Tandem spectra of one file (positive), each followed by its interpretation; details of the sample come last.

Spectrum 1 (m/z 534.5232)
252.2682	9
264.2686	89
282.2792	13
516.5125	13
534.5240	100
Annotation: Ion formula C35H68NO2+; adduct and structure open. Likely class: Sphingolipids. Estimated probability 1.00. Retention time: 7.1 min.
Annotated peaks: m/z 252.2682 C17H34N+; m/z 264.2686 C18H34N+; m/z 282.2792 C18H36NO+; m/z 516.5125 C35H66NO+ (loss of H2O); m/z 534.5240 precursor

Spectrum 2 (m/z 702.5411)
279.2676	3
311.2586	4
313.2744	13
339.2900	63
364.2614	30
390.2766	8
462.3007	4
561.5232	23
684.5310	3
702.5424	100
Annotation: Likely formula C39H76NO7P ([M+H]+, ion C39H77NO7P+). Likely class: Glycerophospholipids. Estimated probability 1.00. Retention time: 7.1 min.
Annotated peaks: m/z 279.2676 C19H35O+; m/z 311.2586 C19H35O3+; m/z 313.2744 C19H37O3+; m/z 339.2900 C21H39O3+; m/z 390.2766 C20H41NO4P+; m/z 462.3007 C23H45NO6P+; m/z 561.5232 C37H69O3+ (loss of C2H8NO4P); m/z 684.5310 C39H75NO6P+ (loss of H2O); m/z 702.5424 precursor

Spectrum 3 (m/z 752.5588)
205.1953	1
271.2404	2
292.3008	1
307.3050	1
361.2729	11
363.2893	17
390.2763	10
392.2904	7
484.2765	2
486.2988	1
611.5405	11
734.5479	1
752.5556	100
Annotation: Likely formula C43H78NO7P ([M+H]+, ion C43H79NO7P+). Likely class: Glycerophospholipids. Estimated probability 0.97. Retention time: 7.2 min.
Annotated peaks: m/z 205.1953 C15H25+; m/z 271.2404 C20H31+; m/z 292.3008 C20H38N+; m/z 361.2729 C23H37O3+; m/z 363.2893 C23H39O3+; m/z 390.2763 C20H41NO4P+; m/z 392.2904 C20H43NO4P+; m/z 486.2988 C25H45NO6P+; m/z 611.5405 C41H71O3+ (loss of C2H8NO4P); m/z 734.5479 C43H77NO6P+ (loss of H2O); m/z 752.5556 precursor

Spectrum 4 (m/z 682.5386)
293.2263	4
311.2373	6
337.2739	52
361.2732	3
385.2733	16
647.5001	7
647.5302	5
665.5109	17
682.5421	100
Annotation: Fragments are those of a diacylglycerol. Mass fits DG 18:2_22:6, C43H68O5, as [M+NH4]+. Double-bond positions are not determined. Retention time: 7.1 min.
Annotated peaks: m/z 293.2263 C22H29+; m/z 311.2373 C22H31O+; m/z 337.2739 C21H37O3+; m/z 361.2732 C23H37O3+; m/z 385.2733 C25H37O3+; m/z 647.5001 C43H67O4+ (loss of H2O + NH3); m/z 665.5109 C43H69O5+ (loss of NH3); m/z 682.5421 precursor

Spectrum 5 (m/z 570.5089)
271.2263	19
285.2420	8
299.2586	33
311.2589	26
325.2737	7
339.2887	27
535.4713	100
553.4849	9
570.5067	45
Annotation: diacylglycerol; DG 31:1; C34H64O5; [M+NH4]+. Only the total of carbons and double bonds is known. Retention time: 7.1 min.
Annotated peaks: m/z 271.2263 C16H31O3+; m/z 285.2420 C17H33O3+; m/z 299.2586 C18H35O3+; m/z 311.2589 C19H35O3+; m/z 325.2737 C20H37O3+; m/z 339.2887 C21H39O3+; m/z 535.4713 C34H63O4+ (loss of H2O + NH3); m/z 553.4849 C34H65O5+ (loss of NH3); m/z 570.5067 precursor

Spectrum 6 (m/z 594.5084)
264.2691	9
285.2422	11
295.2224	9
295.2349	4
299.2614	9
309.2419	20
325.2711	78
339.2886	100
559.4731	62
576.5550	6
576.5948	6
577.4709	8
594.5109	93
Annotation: Lipid: DG 33:3 (C36H64O5, [M+NH4]+). Sum composition; the individual chains are not resolved. Retention time: 7.1 min.
Annotated peaks: m/z 264.2691 C18H34N+; m/z 285.2422 C17H33O3+; m/z 309.2419 C19H33O3+; m/z 339.2886 C21H39O3+; m/z 559.4731 C36H63O4+ (loss of H2O + NH3); m/z 594.5109 precursor

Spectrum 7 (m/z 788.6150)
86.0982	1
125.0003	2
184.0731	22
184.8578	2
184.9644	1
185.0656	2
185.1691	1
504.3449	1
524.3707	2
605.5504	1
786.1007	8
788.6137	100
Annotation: Lipid: PC 36:1 (C44H86NO8P, [M+H]+). Retention time: 7.2 min.
Annotated peaks: m/z 125.0003 C2H6O4P+; m/z 184.0731 C5H15NO4P+; m/z 504.3449 C26H51NO6P+; m/z 524.3707 C26H55NO7P+; m/z 605.5504 C39H73O4+ (loss of C5H14NO4P); m/z 788.6137 precursor

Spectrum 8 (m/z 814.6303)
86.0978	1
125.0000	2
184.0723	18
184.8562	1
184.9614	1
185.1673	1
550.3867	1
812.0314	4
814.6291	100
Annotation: PC 38:2, C46H88NO8P, [M+H]+; phosphatidylcholine by its class-specific fragments. Retention time: 7.2 min.
Annotated peaks: m/z 125.0000 C2H6O4P+; m/z 184.0723 C5H15NO4P+; m/z 550.3867 C28H57NO7P+; m/z 814.6291 precursor

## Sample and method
Sample origin: Homo sapiens
Method: positive mode QTOF lipidomics
Strain: HuH-7 Lok
Genotype: PPP1R3B knockdown (shRNA 2640)
Time: 24 h
Treatment: oleic acid 200 uM
Material: cultured hepatoma cells
Medium: delipidated serum DMEM
Dataset: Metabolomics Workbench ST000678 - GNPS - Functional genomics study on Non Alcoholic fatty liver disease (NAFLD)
Keywords: Metabolomics Workbench, ST000678, MS analysis
